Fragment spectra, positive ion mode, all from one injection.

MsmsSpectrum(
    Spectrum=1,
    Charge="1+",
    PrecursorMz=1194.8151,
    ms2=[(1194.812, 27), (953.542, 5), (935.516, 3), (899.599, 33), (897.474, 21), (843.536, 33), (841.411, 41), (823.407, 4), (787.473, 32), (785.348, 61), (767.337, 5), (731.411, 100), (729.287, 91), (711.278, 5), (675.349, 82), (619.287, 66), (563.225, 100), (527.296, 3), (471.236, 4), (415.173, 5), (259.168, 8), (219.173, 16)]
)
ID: Best structure, with high confidence: Antioxidant 1010, CC(C)(C)c1cc(CCC(=O)OCC(COC(=O)CCc2cc(C(C)(C)C)c(O)c(C(C)(C)C)c2)(COC(=O)CCc2cc(C(C)(C)C)c(O)c(C(C)(C)C)c2)COC(=O)CCc2cc(C(C)(C)C)c(O)c(C(C)(C)C)c2)cc(C(C)(C)C)c1O (C73H108O12, [M+NH4]+). (p = 0.94). Observed at 18.7 min. Collision energy 25.
Annotated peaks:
- 1194.812: C73H112NO12+ (precursor)
- 899.599: C56H83O9+
- 897.474: C53H69O12+
- 843.536: C52H75O9+
- 841.411: C49H61O12+
- 787.473: C48H67O9+
- 785.348: C45H53O12+
- 731.411: C44H59O9+
- 729.287: C41H45O12+
- 675.349: C40H51O9+
- 415.173: C23H27O7+
- 259.168: C17H23O2+
- 219.173: C15H23O+ (piece *Cc1cc(C(C)(C)C)c(O)c(C(C)(C)C)c1)

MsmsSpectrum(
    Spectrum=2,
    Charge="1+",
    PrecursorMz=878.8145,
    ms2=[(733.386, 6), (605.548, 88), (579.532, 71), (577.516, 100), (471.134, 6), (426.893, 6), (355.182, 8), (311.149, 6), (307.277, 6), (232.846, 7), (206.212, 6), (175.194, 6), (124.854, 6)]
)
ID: [M+NH4]+ of TG 52:1, C55H104O6 (rule-based lipid annotation). Observed at 28.3 min. Collision energy 25.
Annotated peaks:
- 605.548: C39H73O4+
- 579.532: C37H71O4+
- 577.516: C37H69O4+

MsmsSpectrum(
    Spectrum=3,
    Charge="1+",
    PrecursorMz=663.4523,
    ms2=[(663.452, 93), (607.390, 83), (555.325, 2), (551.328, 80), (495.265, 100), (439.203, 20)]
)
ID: [M+H]+, C42H63O4P, CC(C)(C)c1ccc(OP(=O)(Oc2ccc(C(C)(C)C)cc2C(C)(C)C)Oc2ccc(C(C)(C)C)cc2C(C)(C)C)c(C(C)(C)C)c1, Tris(2,4-di-tert-butylphenyl)phosphate [level 2]. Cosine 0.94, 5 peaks. Observed at 19.7 min. Collision energy 25.
Annotated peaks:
- 663.452: C42H64O4P+ (precursor)
- 607.390: C38H56O4P+ (loss of C4H8)

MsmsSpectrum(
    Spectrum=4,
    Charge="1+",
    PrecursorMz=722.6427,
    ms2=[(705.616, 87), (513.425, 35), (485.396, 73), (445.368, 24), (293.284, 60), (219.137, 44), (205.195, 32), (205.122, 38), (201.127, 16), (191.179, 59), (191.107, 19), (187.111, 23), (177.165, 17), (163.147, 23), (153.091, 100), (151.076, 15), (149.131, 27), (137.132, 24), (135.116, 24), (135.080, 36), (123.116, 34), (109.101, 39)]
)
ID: Ion C48H84NO3+, likely [M+NH4]+ of C48H80O3; structure open. (p = 0.94). Observed at 27.0 min. Collision energy 25.
Annotated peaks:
- 705.616: C48H81O3+ (loss of NH3)
- 485.396: C32H53O3+
- 219.137: C14H19O2+
- 205.122: C13H17O2+
- 201.127: C14H17O+
- 191.179: C14H23+
- 187.111: C13H15O+
- 163.147: C12H19+
- 153.091: C9H13O2+
- 149.131: C11H17+
- 137.132: C10H17+
- 135.116: C10H15+
- 135.080: C9H11O+
- 123.116: C9H15+
- 109.101: C8H13+

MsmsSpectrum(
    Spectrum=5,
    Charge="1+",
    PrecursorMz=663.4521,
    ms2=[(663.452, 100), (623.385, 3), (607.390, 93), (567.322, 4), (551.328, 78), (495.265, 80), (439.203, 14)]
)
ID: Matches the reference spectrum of Tris(2,4-di-tert-butylphenyl)phosphate. Formula C42H63O4P, ion [M+H]+, structure CC(C)(C)c1ccc(OP(=O)(Oc2ccc(C(C)(C)C)cc2C(C)(C)C)Oc2ccc(C(C)(C)C)cc2C(C)(C)C)c(C(C)(C)C)c1. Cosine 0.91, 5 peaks. Observed at 19.6 min. Collision energy 25.
Annotated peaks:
- 663.452: C42H64O4P+ (precursor)
- 607.390: C38H56O4P+ (loss of C4H8)

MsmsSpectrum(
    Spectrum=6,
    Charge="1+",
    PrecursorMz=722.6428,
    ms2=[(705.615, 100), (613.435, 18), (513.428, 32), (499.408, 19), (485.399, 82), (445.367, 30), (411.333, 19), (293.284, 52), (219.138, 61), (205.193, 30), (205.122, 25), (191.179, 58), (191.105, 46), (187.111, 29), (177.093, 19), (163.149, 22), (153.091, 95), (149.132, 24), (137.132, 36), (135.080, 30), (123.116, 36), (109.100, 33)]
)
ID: Ion C48H84NO3+, likely [M+NH4]+ of C48H80O3; structure open. (p = 0.92). Observed at 27.1 min. Collision energy 25.
Annotated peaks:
- 705.615: C48H81O3+ (loss of NH3)
- 513.428: C34H57O3+
- 219.138: C14H19O2+
- 205.193: C15H25+
- 191.179: C14H23+
- 191.105: C12H15O2+
- 187.111: C13H15O+
- 153.091: C9H13O2+
- 149.132: C11H17+
- 137.132: C10H17+
- 135.080: C9H11O+
- 123.116: C9H15+
- 109.100: C8H13+

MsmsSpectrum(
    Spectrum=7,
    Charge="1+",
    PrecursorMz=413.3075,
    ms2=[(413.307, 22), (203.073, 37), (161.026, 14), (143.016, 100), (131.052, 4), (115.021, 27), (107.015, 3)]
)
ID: Best ion formula, uncertain: C24H45O3S+. May be an in-source fragment. (p = 0.74). Observed at 26.2 min. Collision energy 25.
Annotated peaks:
- 413.307: C24H45O3S+ (precursor)
- 203.073: C9H15O3S+
- 161.026: C6H9O3S+
- 143.016: C6H7O2S+
- 115.021: C5H7OS+

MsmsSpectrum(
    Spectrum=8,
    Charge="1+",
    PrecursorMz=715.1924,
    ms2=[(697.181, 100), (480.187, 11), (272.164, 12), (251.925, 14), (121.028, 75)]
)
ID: Level 4: C29H33ClF2N6O11 | [M+H]+. Observed at 22.7 min. Collision energy 25.
Annotated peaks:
- 697.181: C29H32ClF2N6O10+ (loss of H2O)

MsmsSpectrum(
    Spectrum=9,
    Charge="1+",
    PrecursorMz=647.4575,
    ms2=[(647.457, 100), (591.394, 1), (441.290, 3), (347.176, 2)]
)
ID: Ion C42H64O3P+, likely [M+H]+ of C42H63O3P; structure open. (p = 0.96). Observed at 23.3 min. Collision energy 25.
Annotated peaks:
- 647.457: C42H64O3P+ (precursor)
- 591.394: C38H56O3P+ (loss of C4H8)
Candidates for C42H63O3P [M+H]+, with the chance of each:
- Irgafos 168, CC(C)(C)c1ccc(OP(Oc2ccc(C(C)(C)C)cc2C(C)(C)C)Oc2ccc(C(C)(C)C)cc2C(C)(C)C)c(C(C)(C)C)c1, p=22%
- tris(3,5-ditert-butylphenyl) phosphite, CC(C)(C)c1cc(OP(Oc2cc(C(C)(C)C)cc(C(C)(C)C)c2)Oc2cc(C(C)(C)C)cc(C(C)(C)C)c2)cc(C(C)(C)C)c1, p=3%
- not listed, p=75%

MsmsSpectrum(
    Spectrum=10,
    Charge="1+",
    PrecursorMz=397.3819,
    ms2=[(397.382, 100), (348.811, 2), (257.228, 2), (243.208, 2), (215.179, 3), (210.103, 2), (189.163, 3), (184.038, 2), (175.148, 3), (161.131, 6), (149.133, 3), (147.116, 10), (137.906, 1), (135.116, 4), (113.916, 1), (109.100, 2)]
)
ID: The ion is C29H49+. (p = 0.98). Observed at 27.9 min. Collision energy 25.
Annotated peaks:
- 397.382: C29H49+ (precursor)
- 189.163: C14H21+
- 175.148: C13H19+
- 161.131: C12H17+
- 149.133: C11H17+
- 147.116: C11H15+
- 135.116: C10H15+
- 109.100: C8H13+

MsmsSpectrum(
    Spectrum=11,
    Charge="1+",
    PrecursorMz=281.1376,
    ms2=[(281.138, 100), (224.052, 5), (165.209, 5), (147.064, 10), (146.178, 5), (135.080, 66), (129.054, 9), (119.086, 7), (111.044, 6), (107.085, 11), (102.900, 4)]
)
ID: The ion is C15H21O5+. (p = 0.99). Observed at 2.9 min. Collision energy 25.
Annotated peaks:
- 281.138: C15H21O5+ (precursor)
- 147.064: C6H11O4+
- 135.080: C9H11O+
- 129.054: C6H9O3+
- 119.086: C9H11+
- 111.044: C6H7O2+
- 107.085: C8H11+
Candidates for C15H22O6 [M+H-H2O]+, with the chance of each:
- Cc1ccc(C2OC(CO)C(O)C(C(O)CO)O2)cc1C, p=10%
- Cc1ccc(C2OCC(O)C(C(O)C(O)CO)O2)cc1C, p=5%
- not listed, p=85%

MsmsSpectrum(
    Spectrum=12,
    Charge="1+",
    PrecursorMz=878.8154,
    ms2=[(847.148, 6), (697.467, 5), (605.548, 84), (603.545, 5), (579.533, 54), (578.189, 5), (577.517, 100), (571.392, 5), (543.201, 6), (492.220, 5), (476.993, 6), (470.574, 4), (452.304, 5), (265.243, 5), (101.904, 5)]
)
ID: [M+NH4]+ of TG 52:1, C55H104O6 (rule-based lipid annotation). Observed at 28.2 min. Collision energy 25.
Annotated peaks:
- 605.548: C39H73O4+
- 579.533: C37H71O4+
- 577.517: C37H69O4+

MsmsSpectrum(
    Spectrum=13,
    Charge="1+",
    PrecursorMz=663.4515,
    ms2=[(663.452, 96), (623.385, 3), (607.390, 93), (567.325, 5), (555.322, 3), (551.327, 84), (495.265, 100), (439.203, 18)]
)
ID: Tris(2,4-di-tert-butylphenyl)phosphate, C42H63O4P, [M+H]+, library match (level 2). SMILES CC(C)(C)c1ccc(OP(=O)(Oc2ccc(C(C)(C)C)cc2C(C)(C)C)Oc2ccc(C(C)(C)C)cc2C(C)(C)C)c(C(C)(C)C)c1. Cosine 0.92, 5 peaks. Observed at 20.0 min. Collision energy 25.
Annotated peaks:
- 663.452: C42H64O4P+ (precursor)
- 607.390: C38H56O4P+ (loss of C4H8)
- 551.327: C34H48O4P+
- 495.265: C30H40O4P+

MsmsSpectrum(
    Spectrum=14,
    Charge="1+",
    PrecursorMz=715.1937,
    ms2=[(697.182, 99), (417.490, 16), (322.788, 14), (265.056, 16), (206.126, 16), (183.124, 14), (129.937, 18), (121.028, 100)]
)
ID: Formula C32H33Cl2FN8O6 ([M+H]+), rings plus double bonds: 19. No structure assigned. Observed at 12.2 min. Collision energy 25.
Annotated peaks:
- 697.182: C32H32Cl2FN8O5+ (loss of H2O)
- 206.126: C9H14N6+•
- 183.124: C5H16FN4O2+

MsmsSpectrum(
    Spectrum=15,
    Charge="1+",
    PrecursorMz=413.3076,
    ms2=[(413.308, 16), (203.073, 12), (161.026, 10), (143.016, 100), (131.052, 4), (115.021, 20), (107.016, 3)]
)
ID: Best ion formula, uncertain: C24H45O3S+. May be an in-source fragment. (p = 0.68). Observed at 26.4 min. Collision energy 25.
Annotated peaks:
- 413.308: C24H45O3S+ (precursor)
- 203.073: C9H15O3S+
- 161.026: C6H9O3S+
- 143.016: C6H7O2S+
- 115.021: C5H7OS+

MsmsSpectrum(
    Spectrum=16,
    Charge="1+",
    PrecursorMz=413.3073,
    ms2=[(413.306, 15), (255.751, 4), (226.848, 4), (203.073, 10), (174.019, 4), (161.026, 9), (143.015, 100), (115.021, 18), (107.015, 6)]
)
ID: Best ion formula, uncertain: C24H45O3S+. May be an in-source fragment. (p = 0.73). Observed at 27.9 min. Collision energy 25.
Annotated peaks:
- 413.306: C24H45O3S+ (precursor)
- 203.073: C9H15O3S+
- 161.026: C6H9O3S+
- 143.015: C6H7O2S+
- 115.021: C5H7OS+
- 107.015: C3H7O2S+

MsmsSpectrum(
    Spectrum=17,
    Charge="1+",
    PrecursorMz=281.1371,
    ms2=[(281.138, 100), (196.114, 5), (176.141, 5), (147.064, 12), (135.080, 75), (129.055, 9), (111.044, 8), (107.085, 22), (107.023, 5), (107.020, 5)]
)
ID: The ion is C15H21O5+. (p = 0.99). Observed at 2.8 min. Collision energy 25.
Annotated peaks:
- 281.138: C15H21O5+ (precursor)
- 147.064: C6H11O4+
- 135.080: C9H11O+
- 129.055: C6H9O3+
- 111.044: C6H7O2+
- 107.085: C8H11+
Candidates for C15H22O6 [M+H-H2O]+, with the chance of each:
- Cc1ccc(C2OC(CO)C(O)C(C(O)CO)O2)cc1C, p=10%
- Cc1ccc(C2OCC(O)C(C(O)C(O)CO)O2)cc1C, p=5%
- not listed, p=85%

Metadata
Species: Hevea guianensis
MS platform: Thermo LTQ XL
Study design: Latex lipidomes of six Hevea species and varieties were compared to find lipid differences that may underlie latex properties. H. brasiliensis was compared with related Hevea species, using three biological replicates per sample.
Material: latex
Method: positive mode, reversed phase C18
This injection: chromatography: Reversed phase; CERI L-column3 C18 Metal-Free column (100 x 2mm, 2µm)
Study: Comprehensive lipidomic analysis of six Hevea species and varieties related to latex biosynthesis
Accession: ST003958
